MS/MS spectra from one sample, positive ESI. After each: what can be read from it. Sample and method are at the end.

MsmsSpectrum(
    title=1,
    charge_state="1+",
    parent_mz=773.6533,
    msms=[(86.0985,2),(125.0004,5,"C2H6O4P+"),(166.0626,1),(184.0737,74,"C5H15NO4P+"),(572.5778,1),(605.5496,1),(632.5709,9),(696.5720,1),(755.6450,10,"C44H88N2O5P+"),(771.2039,7),(773.6537,100,"C44H90N2O6P+ (precursor)")]
)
Fragments are those of a sphingomyelin. Mass fits SM 39:1;O2, C44H89N2O6P, as [M+H]+. Only the total of carbons and double bonds is known. Elutes at 7.3 min.

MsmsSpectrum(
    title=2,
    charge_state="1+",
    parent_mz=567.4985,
    msms=[(57.0728,1),(81.0705,1),(95.0868,2),(121.1012,1),(123.1174,1),(135.1167,1),(211.2055,2),(219.2103,1),(229.2167,1),(236.2372,2),(237.2210,2),(237.2389,1),(239.2368,2),(257.2469,1),(264.2687,5),(265.2717,6),(285.2426,31,"C17H33O3+"),(311.2587,30,"C19H35O3+"),(313.2741,41,"C19H37O3+"),(339.2899,27,"C21H39O3+"),(531.5331,2),(547.7507,1),(549.4891,100,"C35H65O4+"),(567.4983,39,"C35H67O5+ (precursor)")]
)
Likely formula C35H66O5 ([M+H]+, ion C35H67O5+). Likely class: Glycerolipids. Estimated probability 0.96. Elutes at 7.4 min.

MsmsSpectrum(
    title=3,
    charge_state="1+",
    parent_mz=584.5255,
    msms=[(71.0888,2),(81.0722,2),(83.0877,2),(85.1033,2),(95.0872,3),(97.1026,2),(109.1025,3),(121.1019,4),(123.1174,3),(135.1173,4,"C10H15+"),(137.1328,3),(149.1324,3),(211.2056,5,"C14H27O+"),(219.2103,3),(229.2162,3),(237.2211,5,"C16H29O+"),(239.2371,6,"C16H31O+"),(247.2420,2),(257.2474,4),(265.2526,5,"C18H33O+"),(285.2418,78,"C17H33O3+"),(310.2800,2),(311.2576,75,"C19H35O3+"),(312.2854,2),(313.2728,77,"C19H37O3+"),(339.2885,82,"C21H39O3+"),(547.7530,4),(549.4869,100,"C35H65O4+"),(550.2625,3),(550.4824,20,"C34H64NO4+"),(550.6849,2),(550.8334,3),(550.8533,3),(551.0407,3),(567.4976,12,"C35H67O5+"),(584.5242,11,"C35H70NO5+ (precursor)")]
)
[M+NH4]+ of DG 32:1, C35H66O5 (rule-based lipid annotation). Elutes at 7.4 min.

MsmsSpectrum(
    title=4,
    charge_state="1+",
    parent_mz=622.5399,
    msms=[(95.0872,1),(121.1013,1),(135.1174,1),(245.2272,1),(251.2373,2),(252.2685,3),(261.2203,3),(263.2370,3),(264.2691,31,"C18H34N+"),(282.2793,5,"C18H36NO+"),(299.2562,1),(323.2583,6,"C20H35O3+"),(325.2746,48,"C20H37O3+"),(327.2901,16,"C20H39O3+"),(335.2587,14,"C21H35O3+"),(337.2744,54,"C21H37O3+"),(339.2900,9,"C21H39O3+"),(513.4687,2),(574.5933,1),(586.5930,6),(587.5045,100,"C38H67O4+"),(604.6038,57),(605.5148,31,"C38H69O5+"),(622.5412,56,"C38H72NO5+ (precursor)")]
)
Composition C38H72NO5+; not identified further. Likely class: Glycerolipids. Estimated probability 1.00. Elutes at 7.4 min.

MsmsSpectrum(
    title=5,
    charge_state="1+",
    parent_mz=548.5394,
    msms=[(59.0646,1),(116.9676,1),(195.0363,2),(224.2380,5,"C15H30N+"),(236.2372,41,"C16H30N+"),(252.2684,1),(254.2503,5),(264.2681,16,"C18H34N+"),(265.2564,2),(266.2852,1),(278.2840,1),(282.2799,5,"C18H36NO+"),(305.1364,1),(312.3277,1),(429.3707,2),(430.3780,2),(490.4295,1),(518.5278,3),(530.5316,10,"C36H68NO+"),(531.4541,1),(546.8035,1),(548.5390,100,"C36H70NO2+ (precursor)")]
)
Composition C36H70NO2+; not identified further. Another ion of the same compound would help confirm this. Estimated probability 0.98. Elutes at 7.4 min.

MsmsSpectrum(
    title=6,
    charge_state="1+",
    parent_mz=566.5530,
    msms=[(195.0372,1),(224.2383,4,"C15H30N+"),(236.2374,42,"C16H30N+"),(252.2694,2),(254.2483,7,"C16H32NO+"),(264.2689,17,"C18H34N+"),(282.2788,3),(283.2299,2),(285.2433,1),(311.2579,2),(337.2773,2),(372.0522,1),(518.5319,3),(530.5287,9,"C36H68NO+"),(548.5402,100,"C36H70NO2+"),(549.4872,2),(566.5516,18,"C36H72NO3+ (precursor)")]
)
Likely formula C36H71NO3 ([M+H]+, ion C36H72NO3+). Likely class: Sphingolipids. Estimated probability 0.99. Elutes at 7.4 min.

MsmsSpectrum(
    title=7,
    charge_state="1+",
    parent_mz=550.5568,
    msms=[(266.2851,100,"C18H36N+"),(268.3010,3),(284.2958,48,"C18H38NO+"),(298.3479,4),(532.5467,86,"C36H70NO+"),(548.8111,2),(548.8917,3),(550.5547,24,"C36H72NO2+ (precursor)")]
)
Composition C36H72NO2+; not identified further. Estimated probability 1.00. Elutes at 7.5 min.

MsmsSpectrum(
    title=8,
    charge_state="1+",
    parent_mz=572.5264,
    msms=[(57.0741,1),(95.0874,1),(239.2383,1),(285.2429,17,"C17H33O3+"),(299.2588,51,"C18H35O3+"),(313.2746,47,"C19H37O3+"),(327.2906,18,"C20H39O3+"),(537.4879,100,"C34H65O4+"),(555.4980,7,"C34H67O5+"),(572.5306,40,"C34H70NO5+ (precursor)")]
)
[M+NH4]+ of DG 31:0, C34H66O5 (rule-based lipid annotation). Elutes at 7.5 min.

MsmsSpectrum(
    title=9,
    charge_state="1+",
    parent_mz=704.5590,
    msms=[(85.1020,1),(184.0738,4,"C5H15NO4P+"),(239.2372,1),(257.2437,1),(282.2821,1),(294.3126,2),(307.2998,2,"C21H39O+"),(312.2892,2,"C19H38NO2+"),(313.2742,43,"C19H37O3+"),(341.3042,4,"C21H41O3+"),(364.2629,3),(391.0517,1),(392.2927,23,"C20H43NO4P+"),(436.2754,1),(436.2915,1),(448.3159,2),(466.3345,1),(495.2609,1),(519.3851,1),(563.5425,9,"C37H71O3+"),(663.4532,1),(686.5471,2,"C39H77NO6P+"),(687.5198,1),(702.3600,1),(704.5598,100,"C39H79NO7P+ (precursor)")]
)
Composition C39H79NO7P+; not identified further. Likely class: Glycerophospholipids. Estimated probability 0.99. Elutes at 7.5 min.

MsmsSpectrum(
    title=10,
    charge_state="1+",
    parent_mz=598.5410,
    msms=[(265.2530,1),(285.2454,1),(299.2594,35,"C18H35O3+"),(311.2597,26,"C19H35O3+"),(313.2757,4),(325.2749,4),(327.2906,27,"C20H39O3+"),(339.2912,33,"C21H39O3+"),(353.3077,2),(563.5058,100,"C36H67O4+"),(581.5173,8,"C36H69O5+"),(598.5424,35,"C36H72NO5+ (precursor)")]
)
DG 33:1, C36H68O5, [M+NH4]+; diacylglycerol by its class-specific fragments. Elutes at 7.6 min.

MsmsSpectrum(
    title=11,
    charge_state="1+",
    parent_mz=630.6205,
    msms=[(105.0738,1),(135.1183,1),(147.1189,1),(149.1348,1),(171.1156,1),(183.1186,1),(187.1492,1),(213.1672,1),(243.2341,1),(250.2500,3),(252.2656,3),(262.2535,9,"C18H32N+"),(264.2689,21,"C18H34N+"),(264.9919,1),(280.2697,1),(282.2820,5),(283.2445,1,"C21H31+"),(285.2783,2,"C18H37O2+"),(293.2241,2),(299.2551,1),(311.2398,5),(311.2657,1),(327.2912,2),(329.2409,1),(339.2885,1),(385.2778,7),(387.2921,2),(390.3723,1,"C26H48NO+"),(548.9631,1),(563.5182,1),(595.5101,4),(600.5922,1),(600.6146,1),(612.6026,16),(613.5242,12),(630.6180,100,"C42H80NO2+ (precursor)")]
)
Lipid: Cer 42:2;O2 (C42H81NO3, [M+H-H2O]+). Elutes at 7.6 min.

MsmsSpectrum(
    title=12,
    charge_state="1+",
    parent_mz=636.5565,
    msms=[(67.0579,1),(69.0736,1),(81.0727,2),(83.0881,1),(95.0879,2),(97.1034,1),(109.1030,2),(121.1024,3),(123.1181,2),(133.1021,1),(135.1178,3),(137.1332,1),(147.1177,1),(149.1335,2),(151.1485,1),(161.1332,1),(163.1485,2),(175.1488,1),(245.2271,5,"C18H29+"),(247.2425,3),(263.2377,10,"C18H31O+"),(265.2530,5,"C18H33O+"),(319.2645,1),(336.2132,2),(337.2744,86,"C21H37O3+"),(338.2204,2),(339.2898,84,"C21H39O3+"),(357.3012,1),(521.4501,1),(527.4825,4),(545.4928,2),(599.6135,2),(601.5182,100,"C39H69O4+"),(619.5288,29,"C39H71O5+"),(634.5378,1),(636.5562,16,"C39H74NO5+ (precursor)")]
)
Fragments are those of a diacylglycerol. Mass fits DG 18:1_18:2, C39H70O5, as [M+NH4]+. Elutes at 7.6 min.

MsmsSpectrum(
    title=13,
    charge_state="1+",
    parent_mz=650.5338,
    msms=[(121.1026,1),(135.1174,2,"C10H15+"),(147.1170,1),(149.1331,1),(163.1487,1),(243.2120,1),(245.2264,1),(261.2217,6,"C18H29O+"),(263.2377,2,"C18H31O+"),(265.2537,1),(289.2535,1),(317.2495,2,"C21H33O2+"),(327.2539,2,"C19H35O4+"),(337.2741,7,"C21H37O3+"),(339.2894,8,"C21H39O3+"),(353.2693,20,"C21H37O4+"),(355.2854,24,"C21H39O4+"),(377.2691,4,"C23H37O4+"),(379.2849,5,"C23H39O4+"),(381.3012,2,"C23H41O4+"),(405.3000,14,"C25H41O4+"),(407.3166,14,"C25H43O4+"),(433.3319,9,"C27H45O4+"),(435.3472,3,"C27H47O4+"),(437.3632,1),(461.3631,3,"C29H49O4+"),(463.3788,6,"C29H51O4+"),(489.3956,4,"C31H53O4+"),(517.4260,9,"C33H57O4+"),(545.4567,31,"C35H61O4+"),(573.4891,4,"C37H65O4+"),(601.5164,5),(615.4993,2,"C39H67O5+"),(632.6206,2),(633.5110,9,"C39H69O6+"),(650.5372,100,"C39H72NO6+ (precursor)")]
)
Level 3: TG 36:3 | C39H68O6 | [M+NH4]+. Elutes at 7.6 min.

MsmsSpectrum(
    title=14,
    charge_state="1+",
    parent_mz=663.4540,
    msms=[(327.0792,4),(383.1422,9,"C22H24O4P+"),(439.2053,25,"C26H32O4P+"),(495.2676,66,"C30H40O4P+"),(551.3303,81,"C34H48O4P+"),(607.3927,98,"C38H56O4P+"),(661.3519,3),(663.4546,100,"C42H64O4P+ (precursor)")]
)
[M+H]+, C42H63O4P, CC(C)(C)c1ccc(OP(=O)(Oc2ccc(C(C)(C)C)cc2C(C)(C)C)Oc2ccc(C(C)(C)C)cc2C(C)(C)C)c(C(C)(C)C)c1, Tris(2,4-di-tert-butylphenyl)phosphate [level 2]. Class: Organic phosphoric acids and derivatives. Elutes at 7.6 min.

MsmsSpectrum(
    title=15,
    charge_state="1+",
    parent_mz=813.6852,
    msms=[(86.0993,2),(125.0013,5),(166.0641,1),(184.0745,65,"C5H15NO4P+"),(184.8562,1),(195.0371,1),(612.6080,1),(613.4841,1),(736.6027,1),(795.6773,12,"C47H92N2O5P+"),(811.1097,7),(813.6855,100,"C47H94N2O6P+ (precursor)")]
)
SM 42:2;O2, C47H93N2O6P, [M+H]+; sphingomyelin by its class-specific fragments. Elutes at 7.6 min.

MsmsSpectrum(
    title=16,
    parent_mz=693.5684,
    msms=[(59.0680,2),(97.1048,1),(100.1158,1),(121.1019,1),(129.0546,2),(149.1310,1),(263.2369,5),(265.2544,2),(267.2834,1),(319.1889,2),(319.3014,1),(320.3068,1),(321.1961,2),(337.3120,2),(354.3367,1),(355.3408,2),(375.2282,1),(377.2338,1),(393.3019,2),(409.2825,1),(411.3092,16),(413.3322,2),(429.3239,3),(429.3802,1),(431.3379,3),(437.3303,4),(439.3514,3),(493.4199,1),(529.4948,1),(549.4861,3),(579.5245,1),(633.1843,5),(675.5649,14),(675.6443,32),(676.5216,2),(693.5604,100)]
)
Unknown. Elutes at 7.6 min.

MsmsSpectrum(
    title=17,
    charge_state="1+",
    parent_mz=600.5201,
    msms=[(57.0733,2),(71.0881,2),(85.1035,1),(95.0877,2),(99.0821,1),(109.1024,1),(123.1174,1),(127.1126,2),(155.1433,4),(183.1747,4),(211.2062,5,"C14H27O+"),(327.2542,25,"C19H35O4+"),(355.2857,82,"C21H39O4+"),(383.3170,100,"C23H43O4+"),(411.3482,70,"C25H47O4+"),(439.3794,35,"C27H51O4+"),(467.4107,57,"C29H55O4+"),(495.4414,20,"C31H59O4+"),(523.4730,9,"C33H63O4+"),(565.5117,9),(598.6281,2),(600.5200,84,"C35H70NO6+ (precursor)")]
)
triacylglycerol; TG 32:0; C35H66O6; [M+NH4]+. Only the total of carbons and double bonds is known. Elutes at 7.7 min.

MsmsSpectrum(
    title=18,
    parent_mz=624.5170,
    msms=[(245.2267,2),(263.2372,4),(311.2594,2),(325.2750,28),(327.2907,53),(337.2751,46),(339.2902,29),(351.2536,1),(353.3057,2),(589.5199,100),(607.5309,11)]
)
No annotation. Elutes at 7.7 min.

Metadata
Organism or sample type: Homo sapiens
Method: QTOF positive mode
Material: white subcutaneous adipose tissue
Data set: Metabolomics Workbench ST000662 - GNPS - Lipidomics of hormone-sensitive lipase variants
